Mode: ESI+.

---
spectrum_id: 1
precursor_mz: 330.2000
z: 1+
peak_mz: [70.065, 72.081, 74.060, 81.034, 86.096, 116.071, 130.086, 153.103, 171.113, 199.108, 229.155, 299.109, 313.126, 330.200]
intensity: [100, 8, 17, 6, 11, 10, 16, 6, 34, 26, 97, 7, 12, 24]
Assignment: Likely formula C15H27N3O5 ([M+H]+, ion C15H28N3O5+). tR 1.4 min.
Candidates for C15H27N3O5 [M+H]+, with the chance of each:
Thr-Pro-Ile, CCC(C)C(NC(=O)C1CCCN1C(=O)C(N)C(C)O)C(=O)O 0.11
other 0.89
Assigned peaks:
70.065 C4H8N+
72.081 C4H10N+
74.060 C3H8NO+
81.034 C5H5O+
86.096 C5H12N+
116.071 C5H10NO2+
130.086 C6H12NO2+
153.103 C8H13N2O+ (C7H15NO4 lost)
171.113 C8H15N2O2+ (C7H13NO3 lost)
199.108 C9H15N2O3+ (C6H13NO2 lost)
229.155 C11H21N2O3+ (C4H7NO2 lost)
330.200 C15H28N3O5+ precursor

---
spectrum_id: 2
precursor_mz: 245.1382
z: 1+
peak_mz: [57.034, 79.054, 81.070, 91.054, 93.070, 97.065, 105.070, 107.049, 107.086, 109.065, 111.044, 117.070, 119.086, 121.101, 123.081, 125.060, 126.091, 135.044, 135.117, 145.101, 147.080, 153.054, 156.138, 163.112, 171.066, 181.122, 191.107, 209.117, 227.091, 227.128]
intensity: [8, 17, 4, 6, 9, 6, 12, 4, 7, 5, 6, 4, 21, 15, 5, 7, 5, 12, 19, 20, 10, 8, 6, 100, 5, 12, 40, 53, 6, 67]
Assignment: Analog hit: Hydroxysebacic acid | O=C(O)CCCCCCC(O)CC(=O)O | [M+H]+ | delta +26.0157 | +C2H2. Ion C12H21O5+, neutral C12H20O5. The link is tentative. tR 1.2 min.
Assigned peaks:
79.054 C6H7+ (C6H14O5 lost)
91.054 C7H7+ (C5H14O5 lost)
93.070 C7H9+ (C5H12O5 lost)
97.065 C6H9O+ (C6H12O4 lost)
105.070 C8H9+ (C4H12O5 lost)
117.070 C9H9+ (C3H12O5 lost)
119.086 C9H11+ (C3H10O5 lost)
121.101 C9H13+ (C3H8O5 lost)
123.081 C8H11O+ (C4H10O4 lost)
125.060 C7H9O2+ (C5H12O3 lost)
135.117 C10H15+ (C2H6O5 lost)
145.101 C11H13+ (CH8O5 lost)
147.080 C10H11O+ (C2H10O4 lost)
163.112 C11H15O+ (CH6O4 lost)
181.122 C11H17O2+ (CH2O2 + H2O lost)
191.107 C12H15O2+ (3 H2O lost)
209.117 C12H17O3+ (2 H2O lost)
227.128 C12H19O4+ (H2O lost)

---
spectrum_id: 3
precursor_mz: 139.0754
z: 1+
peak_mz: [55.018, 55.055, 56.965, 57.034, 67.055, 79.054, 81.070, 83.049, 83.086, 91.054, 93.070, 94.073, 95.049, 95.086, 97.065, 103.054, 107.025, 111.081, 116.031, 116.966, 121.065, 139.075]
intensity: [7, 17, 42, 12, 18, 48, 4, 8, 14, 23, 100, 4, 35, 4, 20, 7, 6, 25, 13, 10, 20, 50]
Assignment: The ion is C8H11O2+. tR 1.6 min.
Assigned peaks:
55.018 C3H3O+ (C5H8O lost)
55.055 C4H7+ (C4H4O2 lost)
57.034 C3H5O+ (C5H6O lost)
67.055 C5H7+ (C3H4O2 lost)
79.054 C6H7+ (C2H4O2 lost)
81.070 C6H9+ (C2H2O2 lost)
83.049 C5H7O+ (C3H4O lost)
83.086 C6H11+ (C2O2 lost)
91.054 C7H7+ (CH4O2 lost)
93.070 C7H9+ (CH2O2 lost)
95.049 C6H7O+ (C2H4O lost)
95.086 C7H11+ (CO2 lost)
97.065 C6H9O+ (C2H2O lost)
103.054 C8H7+ (2 H2O lost)
111.081 C7H11O+ (CO lost)
121.065 C8H9O+ (H2O lost)
139.075 C8H11O2+ precursor

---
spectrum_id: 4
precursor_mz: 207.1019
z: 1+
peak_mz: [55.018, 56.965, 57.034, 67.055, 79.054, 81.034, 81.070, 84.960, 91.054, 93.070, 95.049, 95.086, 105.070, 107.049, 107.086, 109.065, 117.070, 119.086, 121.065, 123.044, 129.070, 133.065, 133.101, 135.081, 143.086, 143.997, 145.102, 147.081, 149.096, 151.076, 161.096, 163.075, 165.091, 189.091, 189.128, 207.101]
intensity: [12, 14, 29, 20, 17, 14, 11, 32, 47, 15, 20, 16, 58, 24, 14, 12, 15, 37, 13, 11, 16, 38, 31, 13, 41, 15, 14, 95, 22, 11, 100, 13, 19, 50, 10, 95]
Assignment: The ion is C12H15O3+. tR 1.8 min.
Assigned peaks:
55.018 C3H3O+ (C9H12O2 lost)
57.034 C3H5O+ (C9H10O2 lost)
67.055 C5H7+ (C7H8O3 lost)
79.054 C6H7+ (C6H8O3 lost)
81.034 C5H5O+ (C7H10O2 lost)
81.070 C6H9+ (C6H6O3 lost)
91.054 C7H7+ (C5H8O3 lost)
93.070 C7H9+ (C5H6O3 lost)
95.049 C6H7O+ (C6H8O2 lost)
95.086 C7H11+ (C5H4O3 lost)
105.070 C8H9+ (C4H6O3 lost)
107.049 C7H7O+ (C5H8O2 lost)
107.086 C8H11+ (C4H4O3 lost)
109.065 C7H9O+ (C5H6O2 lost)
117.070 C9H9+ (C3H6O3 lost)
119.086 C9H11+ (C3H4O3 lost)
121.065 C8H9O+ (C4H6O2 lost)
123.044 C7H7O2+ (C5H8O lost)
129.070 C10H9+ (C2H6O3 lost)
133.065 C9H9O+ (C3H6O2 lost)
133.101 C10H13+ (C2H2O3 lost)
135.081 C9H11O+ (C3H4O2 lost)
143.086 C11H11+ (CH2O2 + H2O lost)
145.102 C11H13+ (CH2O3 lost)
147.081 C10H11O+ (C2H4O2 lost)
149.096 C10H13O+ (C2H2O2 lost)
151.076 C9H11O2+ (C3H4O lost)
161.096 C11H13O+ (CH2O2 lost)
163.075 C10H11O2+ (C2H4O lost)
165.091 C10H13O2+ (C2H2O lost)
189.091 C12H13O2+ (H2O lost)
207.101 C12H15O3+ precursor

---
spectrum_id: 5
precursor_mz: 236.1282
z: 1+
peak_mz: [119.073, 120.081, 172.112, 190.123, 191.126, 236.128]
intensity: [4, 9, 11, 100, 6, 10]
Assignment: Likely formula C13H17NO3 ([M+H]+, ion C13H18NO3+). Class: Carboxylic acids and derivatives. tR 1.4 min.
Candidates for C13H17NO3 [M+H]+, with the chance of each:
CC(=O)C(C)NC(Cc1ccccc1)C(=O)O (in silico) 0.19
other 0.81
Assigned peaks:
120.081 C8H10N+ (C5H8O3 lost)
172.112 C12H14N+ (CH2O2 + H2O lost)
190.123 C12H16NO+ (CH2O2 lost)
236.128 C13H18NO3+ precursor

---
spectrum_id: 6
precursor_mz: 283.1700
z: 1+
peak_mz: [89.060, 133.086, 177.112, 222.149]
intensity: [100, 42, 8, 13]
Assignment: Not annotated. tR 1.5 min.

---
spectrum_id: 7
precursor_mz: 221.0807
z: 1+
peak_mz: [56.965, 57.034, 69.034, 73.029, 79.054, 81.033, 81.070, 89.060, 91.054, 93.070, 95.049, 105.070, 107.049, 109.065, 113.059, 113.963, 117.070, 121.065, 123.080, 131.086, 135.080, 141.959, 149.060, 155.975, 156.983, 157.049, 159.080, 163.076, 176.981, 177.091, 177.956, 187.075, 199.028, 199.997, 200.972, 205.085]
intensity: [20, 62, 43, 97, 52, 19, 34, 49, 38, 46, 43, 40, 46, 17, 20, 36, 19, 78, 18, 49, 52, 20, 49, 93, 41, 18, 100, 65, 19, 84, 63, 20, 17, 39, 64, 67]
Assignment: The ion is C12H13O4+. tR 1.4 min.
Assigned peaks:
57.034 C3H5O+ (C9H8O3 lost)
69.034 C4H5O+ (C8H8O3 lost)
73.029 C3H5O2+ (C9H8O2 lost)
79.054 C6H7+ (C6H6O4 lost)
81.033 C5H5O+ (C7H8O3 lost)
81.070 C6H9+ (C6H4O4 lost)
89.060 C4H9O2+ (C8H4O2 lost)
91.054 C7H7+ (C5H6O4 lost)
93.070 C7H9+ (C5H4O4 lost)
95.049 C6H7O+ (C6H6O3 lost)
105.070 C8H9+ (C4H4O4 lost)
107.049 C7H7O+ (C5H6O3 lost)
109.065 C7H9O+ (C5H4O3 lost)
113.059 C6H9O2+ (C6H4O2 lost)
117.070 C9H9+ (C3H4O4 lost)
121.065 C8H9O+ (C4H4O3 lost)
123.080 C8H11O+ (C4H2O3 lost)
131.086 C10H11+ (C2H2O4 lost)
135.080 C9H11O+ (C3H2O3 lost)
149.060 C9H9O2+ (C3H4O2 lost)
157.049 C7H9O4+ (C5H4 lost)
159.080 C11H11O+ (CH2O3 lost)
163.076 C10H11O2+ (C2H2O2 lost)
177.091 C11H13O2+ (CO2 lost)

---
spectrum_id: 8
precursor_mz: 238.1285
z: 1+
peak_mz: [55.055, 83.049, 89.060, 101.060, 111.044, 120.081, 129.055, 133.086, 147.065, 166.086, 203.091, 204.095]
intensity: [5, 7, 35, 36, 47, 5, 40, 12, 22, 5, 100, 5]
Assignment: Likely formula C9H16O6 ([M+NH4]+, ion C9H20NO6+). Class: Hydroxy acids and derivatives. tR 1.0 min.
Candidates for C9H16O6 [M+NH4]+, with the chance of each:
6-(2,3-dihydroxypropoxy)-6-oxohexanoic acid, O=C(O)CCCCC(=O)OCC(O)CO 0.27
6-(1,3-dihydroxypropan-2-yloxy)-6-oxohexanoic acid, O=C(O)CCCCC(=O)OC(CO)CO 0.09
other 0.64
Assigned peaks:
55.055 C4H7+ (C5H13NO6 lost)
83.049 C5H7O+ (C4H13NO5 lost)
89.060 C4H9O2+ (C5H11NO4 lost)
101.060 C5H9O2+ (C4H11NO4 lost)
111.044 C6H7O2+ (C3H13NO4 lost)
129.055 C6H9O3+ (C3H11NO3 lost)
133.086 C6H13O3+ (C3H7NO3 lost)
147.065 C6H11O4+ (C3H9NO2 lost)
166.086 C9H12NO2+ (H8O4 lost)
203.091 C9H15O5+ (H2O + NH3 lost)

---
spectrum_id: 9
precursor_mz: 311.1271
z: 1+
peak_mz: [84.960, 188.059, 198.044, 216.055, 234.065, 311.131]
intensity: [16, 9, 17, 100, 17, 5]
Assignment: Not annotated. tR 1.0 min.

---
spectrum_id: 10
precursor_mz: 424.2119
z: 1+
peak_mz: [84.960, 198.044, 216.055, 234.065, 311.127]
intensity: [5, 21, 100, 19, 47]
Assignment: Unknown. tR 1.0 min.

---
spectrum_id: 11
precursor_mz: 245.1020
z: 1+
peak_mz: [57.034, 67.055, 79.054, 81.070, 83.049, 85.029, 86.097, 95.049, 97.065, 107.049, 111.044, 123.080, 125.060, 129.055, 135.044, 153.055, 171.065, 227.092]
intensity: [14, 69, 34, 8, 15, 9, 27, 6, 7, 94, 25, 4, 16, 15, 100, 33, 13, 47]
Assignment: Best formula C11H16O6 as [M+H]+; not identified further. tR 1.5 min.
Assigned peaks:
57.034 C3H5O+ (C8H12O5 lost)
67.055 C5H7+ (C6H10O6 lost)
79.054 C6H7+ (C5H10O6 lost)
81.070 C6H9+ (C5H8O6 lost)
83.049 C5H7O+ (C6H10O5 lost)
85.029 C4H5O2+ (C7H12O4 lost)
95.049 C6H7O+ (C5H10O5 lost)
97.065 C6H9O+ (C5H8O5 lost)
107.049 C7H7O+ (C4H10O5 lost)
111.044 C6H7O2+ (C5H10O4 lost)
123.080 C8H11O+ (C3H6O5 lost)
125.060 C7H9O2+ (C4H8O4 lost)
129.055 C6H9O3+ (C5H8O3 lost)
135.044 C8H7O2+ (C3H10O4 lost)
153.055 C8H9O3+ (C3H8O3 lost)
171.065 C8H11O4+ (C3H6O2 lost)
227.092 C11H15O5+ (H2O lost)

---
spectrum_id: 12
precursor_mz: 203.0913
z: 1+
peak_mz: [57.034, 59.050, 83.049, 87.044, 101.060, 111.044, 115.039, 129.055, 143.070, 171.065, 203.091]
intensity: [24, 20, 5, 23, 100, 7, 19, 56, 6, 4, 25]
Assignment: The ion is C9H15O5+. tR 1.4 min.
Assigned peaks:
57.034 C3H5O+ (C6H10O4 lost)
59.050 C3H7O+ (C6H8O4 lost)
83.049 C5H7O+ (C4H8O4 lost)
87.044 C4H7O2+ (C5H8O3 lost)
101.060 C5H9O2+ (C4H6O3 lost)
111.044 C6H7O2+ (C3H8O3 lost)
115.039 C5H7O3+ (C4H8O2 lost)
129.055 C6H9O3+ (C3H6O2 lost)
143.070 C7H11O3+ (C2H4O2 lost)
171.065 C8H11O4+ (CH4O lost)
203.091 C9H15O5+ precursor

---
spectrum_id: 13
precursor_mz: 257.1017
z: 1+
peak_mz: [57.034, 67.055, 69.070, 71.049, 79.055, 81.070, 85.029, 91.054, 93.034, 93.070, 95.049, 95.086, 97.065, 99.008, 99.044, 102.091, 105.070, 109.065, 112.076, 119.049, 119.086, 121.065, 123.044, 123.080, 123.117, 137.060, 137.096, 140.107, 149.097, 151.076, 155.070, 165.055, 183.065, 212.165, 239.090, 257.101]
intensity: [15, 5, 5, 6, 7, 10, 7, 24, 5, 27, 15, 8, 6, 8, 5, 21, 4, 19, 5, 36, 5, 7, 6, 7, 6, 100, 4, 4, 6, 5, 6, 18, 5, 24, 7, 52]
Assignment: Likely formula C12H16O6 ([M+H]+, ion C12H17O6+). tR 1.6 min.
Candidates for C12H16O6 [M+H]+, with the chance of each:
bis(oxiran-2-ylmethyl) hex-3-enedioate, O=C(CC=CCC(=O)OCC1CO1)OCC1CO1 0.16
Threo-Telfairic acid, CCC(=CC=CC(C(=O)O)C(C)C(=O)O)C(=O)O 0.07
CC(O)C1OC(=O)C2C3CC(=O)OC(C)C3OC12 0.06
other 0.71
Assigned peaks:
57.034 C3H5O+
67.055 C5H7+ (C7H10O6 lost)
69.070 C5H9+ (C7H8O6 lost)
71.049 C4H7O+ (C8H10O5 lost)
79.055 C6H7+ (C6H10O6 lost)
81.070 C6H9+ (C6H8O6 lost)
85.029 C4H5O2+ (C8H12O4 lost)
91.054 C7H7+ (C5H10O6 lost)
93.034 C6H5O+ (C6H12O5 lost)
93.070 C7H9+ (C5H8O6 lost)
95.049 C6H7O+ (C6H10O5 lost)
95.086 C7H11+ (C5H6O6 lost)
97.065 C6H9O+ (C6H8O5 lost)
99.008 C4H3O3+ (C8H14O3 lost)
99.044 C5H7O2+ (C7H10O4 lost)
105.070 C8H9+ (C4H8O6 lost)
109.065 C7H9O+ (C5H8O5 lost)
119.049 C8H7O+ (C4H10O5 lost)
119.086 C9H11+ (C3H6O6 lost)
121.065 C8H9O+ (C4H8O5 lost)
123.044 C7H7O2+ (C5H10O4 lost)
123.080 C8H11O+ (C4H6O5 lost)
123.117 C9H15+ (C3H2O6 lost)
137.060 C8H9O2+ (C4H8O4 lost)
137.096 C9H13O+ (C3H4O5 lost)
149.097 C10H13O+ (C2H4O5 lost)
151.076 C9H11O2+ (C3H6O4 lost)
155.070 C8H11O3+ (C4H6O3 lost)
165.055 C9H9O3+ (C3H8O3 lost)
183.065 C9H11O4+ (C3H6O2 lost)
239.090 C12H15O5+ (H2O lost)
257.101 C12H17O6+ precursor

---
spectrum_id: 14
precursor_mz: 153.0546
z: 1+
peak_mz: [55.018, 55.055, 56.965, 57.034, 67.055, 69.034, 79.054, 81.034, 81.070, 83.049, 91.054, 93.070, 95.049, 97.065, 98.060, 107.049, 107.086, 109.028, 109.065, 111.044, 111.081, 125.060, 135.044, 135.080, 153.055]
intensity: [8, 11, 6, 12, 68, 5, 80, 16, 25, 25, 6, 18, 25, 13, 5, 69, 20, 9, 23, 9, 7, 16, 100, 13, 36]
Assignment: The ion is C8H9O3+. tR 1.4 min.
Assigned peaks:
55.018 C3H3O+ (C5H6O2 lost)
55.055 C4H7+ (C4H2O3 lost)
57.034 C3H5O+ (C5H4O2 lost)
67.055 C5H7+ (C3H2O3 lost)
69.034 C4H5O+ (C4H4O2 lost)
79.054 C6H7+ (C2H2O3 lost)
81.034 C5H5O+ (C3H4O2 lost)
81.070 C6H9+ (C2O3 lost)
83.049 C5H7O+ (C3H2O2 lost)
91.054 C7H7+ (CH2O3 lost)
95.049 C6H7O+ (C2H2O2 lost)
97.065 C6H9O+ (C2O2 lost)
107.049 C7H7O+ (CH2O2 lost)
109.028 C6H5O2+ (C2H4O lost)
109.065 C7H9O+ (CO2 lost)
111.044 C6H7O2+ (C2H2O lost)
125.060 C7H9O2+ (CO lost)
135.044 C8H7O2+ (H2O lost)
153.055 C8H9O3+ precursor

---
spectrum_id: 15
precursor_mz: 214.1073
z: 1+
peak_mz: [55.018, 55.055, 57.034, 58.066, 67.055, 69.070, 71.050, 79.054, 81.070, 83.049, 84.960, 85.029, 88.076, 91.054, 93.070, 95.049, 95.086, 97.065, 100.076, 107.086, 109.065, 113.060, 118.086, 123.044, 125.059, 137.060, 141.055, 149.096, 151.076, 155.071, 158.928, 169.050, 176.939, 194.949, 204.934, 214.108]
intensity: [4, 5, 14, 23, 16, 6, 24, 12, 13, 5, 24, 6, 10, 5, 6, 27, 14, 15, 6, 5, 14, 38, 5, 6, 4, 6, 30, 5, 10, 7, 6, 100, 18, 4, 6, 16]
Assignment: The ion is C10H16NO4+. tR 1.3 min.
Assigned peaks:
55.018 C3H3O+ (C7H13NO3 lost)
55.055 C4H7+ (C6H9NO4 lost)
57.034 C3H5O+ (C7H11NO3 lost)
58.066 C3H8N+ (C7H8O4 lost)
67.055 C5H7+ (C5H9NO4 lost)
69.070 C5H9+ (C5H7NO4 lost)
71.050 C4H7O+ (C6H9NO3 lost)
79.054 C6H7+ (C4H9NO4 lost)
81.070 C6H9+ (C4H7NO4 lost)
83.049 C5H7O+ (C5H9NO3 lost)
85.029 C4H5O2+ (C6H11NO2 lost)
88.076 C4H10NO+ (C6H6O3 lost)
91.054 C7H7+ (C3H9NO4 lost)
93.070 C7H9+ (C3H7NO4 lost)
95.049 C6H7O+ (C4H9NO3 lost)
95.086 C7H11+ (C3H5NO4 lost)
97.065 C6H9O+ (C4H7NO3 lost)
100.076 C5H10NO+ (C5H6O3 lost)
107.086 C8H11+ (C2H5NO4 lost)
109.065 C7H9O+ (C3H7NO3 lost)
113.060 C6H9O2+ (C4H7NO2 lost)
118.086 C5H12NO2+ (C5H4O2 lost)
123.044 C7H7O2+ (C3H9NO2 lost)
125.059 C7H9O2+ (C3H7NO2 lost)
137.060 C8H9O2+ (C2H7NO2 lost)
141.055 C7H9O3+ (C3H7NO lost)
151.076 C9H11O2+ (CH5NO2 lost)
155.071 C8H11O3+ (C2H5NO lost)
169.050 C8H9O4+ (C2H7N lost)
214.108 C10H16NO4+ precursor

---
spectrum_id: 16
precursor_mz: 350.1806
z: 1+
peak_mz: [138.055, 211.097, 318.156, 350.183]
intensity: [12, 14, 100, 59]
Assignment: Unknown. tR 1.1 min.

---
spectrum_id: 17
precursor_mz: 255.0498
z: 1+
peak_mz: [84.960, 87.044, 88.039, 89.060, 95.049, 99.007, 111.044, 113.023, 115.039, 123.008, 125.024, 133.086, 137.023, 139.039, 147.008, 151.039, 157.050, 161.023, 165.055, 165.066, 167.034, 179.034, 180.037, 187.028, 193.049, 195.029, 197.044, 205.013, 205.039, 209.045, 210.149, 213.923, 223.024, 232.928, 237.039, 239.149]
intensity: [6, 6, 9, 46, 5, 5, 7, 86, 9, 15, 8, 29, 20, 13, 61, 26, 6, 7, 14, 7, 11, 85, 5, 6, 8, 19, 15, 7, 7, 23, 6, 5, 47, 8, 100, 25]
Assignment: Likely formula C11H10O7 ([M+H]+, ion C11H11O7+). tR 1.0 min.
Candidates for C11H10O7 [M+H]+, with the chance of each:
COC(=O)C=Cc1oc(=O)cc(OC)c1C(=O)O (in silico) 0.13
COC(=O)C=CC(=O)OCc1cc(=O)c(O)co1 0.06
other 0.81
Assigned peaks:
87.044 C4H7O2+ (C7H4O5 lost)
95.049 C6H7O+ (C5H4O6 lost)
99.007 C4H3O3+ (C7H8O4 lost)
111.044 C6H7O2+ (C5H4O5 lost)
113.023 C5H5O3+ (C6H6O4 lost)
115.039 C5H7O3+ (C6H4O4 lost)
125.024 C6H5O3+ (C5H6O4 lost)
137.023 C7H5O3+ (C4H6O4 lost)
139.039 C7H7O3+ (C4H4O4 lost)
151.039 C8H7O3+ (C3H4O4 lost)
157.050 C7H9O4+ (C4H2O3 lost)
161.023 C9H5O3+ (C2H6O4 lost)
165.055 C9H9O3+ (C2H2O4 lost)
167.034 C8H7O4+ (C3H4O3 lost)
179.034 C9H7O4+ (C2H4O3 lost)
193.049 C10H9O4+ (CH2O3 lost)
195.029 C9H7O5+ (C2H4O2 lost)
197.044 C9H9O5+ (C2H2O2 lost)
209.045 C10H9O5+ (CH2O2 lost)
223.024 C10H7O6+ (CH4O lost)
237.039 C11H9O6+ (H2O lost)

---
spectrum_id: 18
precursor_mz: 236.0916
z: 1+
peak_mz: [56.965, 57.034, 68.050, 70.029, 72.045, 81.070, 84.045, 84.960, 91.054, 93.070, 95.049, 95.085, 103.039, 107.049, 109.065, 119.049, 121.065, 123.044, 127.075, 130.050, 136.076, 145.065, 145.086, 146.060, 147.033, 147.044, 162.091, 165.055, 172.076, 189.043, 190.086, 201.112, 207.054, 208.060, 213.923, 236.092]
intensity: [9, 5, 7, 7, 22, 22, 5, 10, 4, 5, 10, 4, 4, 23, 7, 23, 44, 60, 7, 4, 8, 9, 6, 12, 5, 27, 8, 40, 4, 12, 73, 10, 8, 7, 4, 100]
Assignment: Tentative composition C12H14NO4+. tR 1.5 min.
Candidates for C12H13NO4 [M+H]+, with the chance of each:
O=CC=CNC(Cc1ccc(O)cc1)C(=O)O (in silico) 0.13
3-(4-hydroxyphenyl)-2-(prop-2-enoylamino)propanoic acid, C=CC(=O)NC(Cc1ccc(O)cc1)C(=O)O 0.07
other 0.80
Assigned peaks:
57.034 C3H5O+ (C9H9NO3 lost)
68.050 C4H6N+ (C8H8O4 lost)
70.029 C3H4NO+ (C9H10O3 lost)
72.045 C3H6NO+ (C9H8O3 lost)
81.070 C6H9+ (C6H5NO4 lost)
84.045 C4H6NO+ (C8H8O3 lost)
91.054 C7H7+ (C5H7NO4 lost)
93.070 C7H9+ (C5H5NO4 lost)
95.049 C6H7O+ (C6H7NO3 lost)
95.085 C7H11+ (C5H3NO4 lost)
103.039 C4H7O3+ (C8H7NO lost)
107.049 C7H7O+ (C5H7NO3 lost)
109.065 C7H9O+ (C5H5NO3 lost)
119.049 C8H7O+ (C4H7NO3 lost)
121.065 C8H9O+ (C4H5NO3 lost)
123.044 C7H7O2+ (C5H7NO2 lost)
127.075 C7H11O2+ (C5H3NO2 lost)
130.050 C5H8NO3+ (C7H6O lost)
136.076 C8H10NO+ (C4H4O3 lost)
145.065 C10H9O+ (C2H5NO3 lost)
146.060 C9H8NO+ (C3H6O3 lost)
147.044 C9H7O2+ (C3H7NO2 lost)
162.091 C10H12NO+ (C2H2O3 lost)
165.055 C9H9O3+ (C3H5NO lost)
172.076 C11H10NO+ (CH2O2 + H2O lost)
190.086 C11H12NO2+ (CH2O2 lost)
208.060 C10H10NO4+ (C2H4 lost)
236.092 C12H14NO4+ precursor

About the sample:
Source given for the study: environmental samples
Acquired on: Q Exactive
Preparation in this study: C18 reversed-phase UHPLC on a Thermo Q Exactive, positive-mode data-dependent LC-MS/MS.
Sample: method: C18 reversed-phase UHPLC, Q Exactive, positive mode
Study: EMP 500 Metabolomics
